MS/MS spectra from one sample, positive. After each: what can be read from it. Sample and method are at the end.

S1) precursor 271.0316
92.050 7 C6H6N+ (*c1ccc(N)cc1)
108.043 26 C4H4N4+•
156.011 100 C6H6NO2S+ (*S(=O)(=O)c1ccc(N)cc1)
157.014 9
271.032 58 precursor
-> [M+H]+, C9H10N4O2S2, Cc1nnc(NS(=O)(=O)c2ccc(N)cc2)s1, sulfamethizole [level 2]. Belongs to Benzenoids / Benzene and substituted derivatives. tR 2.1 min.

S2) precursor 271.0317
108.043 14 C4H4N4+•
116.027 6 C3H6N3S+
156.011 100 C6H6NO2S+ (*S(=O)(=O)c1ccc(N)cc1)
157.014 6
271.031 35 precursor
-> Putatively sulfamethizole (C9H10N4O2S2, [M+H]+): c1cc(S(=O)(=O)Nc2nnc(C)s2)ccc1N. (Benzenoids > Benzene and substituted derivatives). tR 2.1 min.

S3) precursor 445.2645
87.044 5 C4H7O2+
89.060 29 C4H9O2+
101.060 11 C5H9O2+
131.070 3 C6H11O3+
133.086 70
145.085 17 C7H13O3+
151.096 3 C6H15O4+
163.097 3 C7H15O4+
177.112 29
189.113 19 C9H17O4+
190.117 3
193.084 3
195.123 7 C8H19O5+
207.121 3 C9H19O5+
215.126 3 C11H19O4+
217.122 3 C14H17O2+
221.136 5
233.137 7 C11H21O5+
239.148 7 C10H23O6+
247.132 10
251.148 6 C11H23O6+
265.143 58
266.147 8
277.163 3
295.176 5 C13H27O7+
401.241 4
445.264 100 precursor
-> Likely formula C19H40O11 ([M+H]+, ion C19H41O11+). Class: Glycerolipids. tR 2.3 min.

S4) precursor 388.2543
89.060 25 C4H9O2+ (*CCOCCO)
133.086 32
177.112 16
207.139 5 C13H19O2+
221.139 6
371.228 100 C16H35O9+ (loss of NH3)
372.230 14
388.254 16 precursor
-> Best structure, with high confidence: Octaethylene glycol, OCCOCCOCCOCCOCCOCCOCCOCCO (C16H34O9, [M+NH4]+). Class: Organooxygen compounds. tR 2.2 min.
Ranked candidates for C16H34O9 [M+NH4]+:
- Octaethylene glycol, OCCOCCOCCOCCOCCOCCOCCOCCO: 0.90
- none of these: 0.10

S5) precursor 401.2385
89.060 53 C4H9O2+
90.062 4
101.059 29 C5H9O2+
102.061 2
103.075 3 C5H11O2+
107.065 2
131.074 2
133.086 55
134.086 4
145.053 4
145.086 39 C7H13O3+
151.097 5 C6H15O4+
163.099 6
177.112 15
189.113 23 C9H17O4+
195.121 14
207.122 11 C9H19O5+
221.142 3
239.149 8 C10H23O6+
251.148 11 C11H23O6+
295.171 5
314.193 3
339.203 5 C15H31O8+ (loss of C2H6O2)
357.215 5
399.197 3
401.238 100 precursor
-> Likely formula C17H36O10 ([M+H]+, ion C17H37O10+). tR 2.1 min.

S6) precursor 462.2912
89.060 11 C4H9O2+
133.086 15
145.086 7 C7H13O3+
177.112 6
189.112 6 C9H17O4+
445.265 100 C19H41O11+ (loss of NH3)
446.267 19
462.291 19 precursor
-> Likely formula C19H40O11 ([M+NH4]+, ion C19H44NO11+). Class: Glycerolipids. tR 2.3 min.
Ranked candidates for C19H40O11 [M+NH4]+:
- OCCOCCOCCOCCOCCOCC(O)COCCOCCOCCO (in silico): 0.06
- OCCOCCOCCOCCOCC(O)COCCOCCOCCOCCO (in silico): 0.04
- none of these: 0.90

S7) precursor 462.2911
89.060 13 C4H9O2+
101.060 5 C5H9O2+
133.086 17
145.086 10 C7H13O3+
177.112 9
445.264 100 C19H41O11+ (loss of NH3)
446.268 18
462.291 16 precursor
-> Likely formula C19H40O11 ([M+NH4]+, ion C19H44NO11+). Class: Glycerolipids. tR 2.3 min.
Ranked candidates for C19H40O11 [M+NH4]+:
- OCCOCCOCCOCCOCCOCC(O)COCCOCCOCCO (in silico): 0.06
- OCCOCCOCCOCCOCC(O)COCCOCCOCCOCCO (in silico): 0.04
- none of these: 0.90

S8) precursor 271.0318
108.044 15 C6H6NO+
109.045 4
116.026 5
156.011 100 C6H6NO2S+ (*S(=O)(=O)c1ccc(N)cc1)
157.013 9
271.031 40 precursor
-> Putatively sulfamethizole (C9H10N4O2S2, [M+H]+): Cc1nnc(NS(=O)(=O)c2ccc(N)cc2)s1. Class: Benzenoids / Benzene and substituted derivatives. tR 2.1 min.

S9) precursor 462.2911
89.059 14 C4H9O2+
101.060 6 C5H9O2+
133.086 19
145.085 9 C7H13O3+
177.111 6
189.113 5 C9H17O4+
445.264 100 C19H41O11+ (loss of NH3)
446.267 22
447.268 5
462.291 19 precursor
-> Likely formula C19H40O11 ([M+NH4]+, ion C19H44NO11+). Class: Glycerolipids. tR 2.2 min.
Ranked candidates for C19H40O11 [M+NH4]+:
- OCCOCCOCCOCCOCCOCC(O)COCCOCCOCCO (in silico): 0.06
- OCCOCCOCCOCCOCC(O)COCCOCCOCCOCCO (in silico): 0.04
- none of these: 0.90

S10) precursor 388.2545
89.060 27 C4H9O2+ (*CCOCCO)
133.086 30
177.112 16
221.138 5
371.227 100 C16H35O9+ (loss of NH3)
372.231 14
388.254 16 precursor
-> Best structure, with high confidence: Octaethylene glycol, OCCOCCOCCOCCOCCOCCOCCOCCO (C16H34O9, [M+NH4]+). Class: Organooxygen compounds. tR 2.2 min.
Ranked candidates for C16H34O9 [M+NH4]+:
- Octaethylene glycol, OCCOCCOCCOCCOCCOCCOCCOCCO: 0.91
- none of these: 0.09

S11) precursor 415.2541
89.060 84 C4H9O2+ (*CCOCCO)
90.064 8
133.085 92
177.113 65
221.139 18 C10H21O5+ (*CCOCCOCCOCCOCCO)
265.161 6
309.190 6 C14H29O7+ (*CCOCCOCCOCCOCCOCCOCCO)
327.202 5 C14H31O8+ (*OCCOCCOCCOCCOCCOCCOCCO)
371.230 9
415.253 100 precursor
-> Neutral formula C18H38O10 ([M+H]+); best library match Nonaethylene glycol, SMILES OCCOCCOCCOCCOCCOCCOCCOCCOCCO. Belongs to Organooxygen compounds. tR 2.3 min.

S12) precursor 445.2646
87.043 5 C4H7O2+
89.060 44 C4H9O2+
101.059 11
133.086 57
134.089 6
145.085 23
146.089 3
151.098 3
163.095 3 C7H15O4+
177.111 21
189.112 21
195.123 8 C8H19O5+
207.122 4 C9H19O5+
215.127 4
221.138 4 C10H21O5+
233.139 8
239.147 6
251.149 7 C11H23O6+
265.147 3
277.165 3
295.174 4 C13H27O7+
339.199 3 C15H31O8+
357.215 6
401.237 4 C17H37O10+ (loss of C2H4O)
445.263 100 precursor
-> Level 3: related to the [M+H]+ ion of Nonaethylene glycol, OCCOCCOCCOCCOCCOCCOCCOCCOCCO, with +CH2O (+30.0106 Da). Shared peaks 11, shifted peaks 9. Formula C19H40O11, [M+H]+. The link is tentative. Possibly an in-source product of S6. tR 2.3 min.

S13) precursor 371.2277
89.060 84 C4H9O2+
133.086 100
134.090 7
177.112 57
221.138 11 C10H21O5+
265.163 6 C12H25O6+
283.173 6 C12H27O7+ (loss of C4H8O2)
327.198 8
371.227 99 precursor
-> Composition C16H35O9+; not identified further. Class: Organooxygen compounds. tR 2.2 min.

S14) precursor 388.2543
89.060 30 C4H9O2+ (*CCOCCO)
133.086 28
177.112 18
221.138 4
371.228 100 C16H35O9+ (loss of NH3)
372.231 15
388.255 17 precursor
-> Best structure, with high confidence: Octaethylene glycol, OCCOCCOCCOCCOCCOCCOCCOCCO (C16H34O9, [M+NH4]+). Class: Organooxygen compounds. tR 2.2 min.
Ranked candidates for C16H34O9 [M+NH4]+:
- Octaethylene glycol, OCCOCCOCCOCCOCCOCCOCCOCCO: 0.91
- none of these: 0.09

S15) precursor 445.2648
89.059 45 C4H9O2+
101.060 20 C5H9O2+
133.086 76
134.092 5
145.085 39
151.095 3
177.113 29
178.114 4
189.112 24 C9H17O4+
190.111 3
195.120 9
207.122 5 C9H19O5+
221.137 3 C10H21O5+
233.140 11
239.149 10 C10H23O6+
251.148 6 C11H23O6+
339.202 4 C15H31O8+
357.211 5 C15H33O9+ (loss of C4H8O2)
445.263 100 precursor
-> Likely formula C19H40O11 ([M+H]+, ion C19H41O11+). Class: Glycerolipids. tR 2.2 min.

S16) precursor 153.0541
93.034 20 C6H5O+ (loss of C2H4O2)
95.048 2 C6H7O+ (loss of C2H2O2)
100.978 2
110.036 2
110.975 4
111.044 6 C6H7O2+ (loss of C2H2O)
125.060 36 C7H9O2+ (loss of CO)
126.064 2
129.040 1
131.031 2
153.054 100 precursor
-> Best structure, with high confidence: Vanillin, COc1cc(C=O)ccc1O (C8H8O3, [M+H]+). Class: Phenols. tR 2.1 min.
Ranked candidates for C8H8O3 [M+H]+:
- Vanillin, COc1cc(C=O)ccc1O: 0.95
- none of these: 0.05

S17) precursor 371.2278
89.060 94 C4H9O2+
133.086 100
134.089 8
177.113 47
178.115 4
221.137 11 C10H21O5+
283.174 8 C12H27O7+ (loss of C4H8O2)
327.199 10
371.228 95 precursor
-> Composition C16H35O9+; not identified further. Class: Organooxygen compounds. tR 2.2 min.

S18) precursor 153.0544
85.945 3
91.031 2
93.034 22 C6H5O+ (loss of C2H4O2)
93.069 2
107.052 3
107.085 5
110.036 2
110.973 2
111.044 8 C6H7O2+ (loss of C2H2O)
111.082 3
125.060 44 C7H9O2+ (loss of CO)
126.064 2
129.989 3
138.994 2
142.054 3
153.055 100 precursor
-> Best structure, with high confidence: Vanillin, COc1cc(C=O)ccc1O (C8H8O3, [M+H]+). Class: Phenols. tR 2.1 min.
Ranked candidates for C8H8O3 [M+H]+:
- Vanillin, COc1cc(C=O)ccc1O: 0.94
- none of these: 0.06
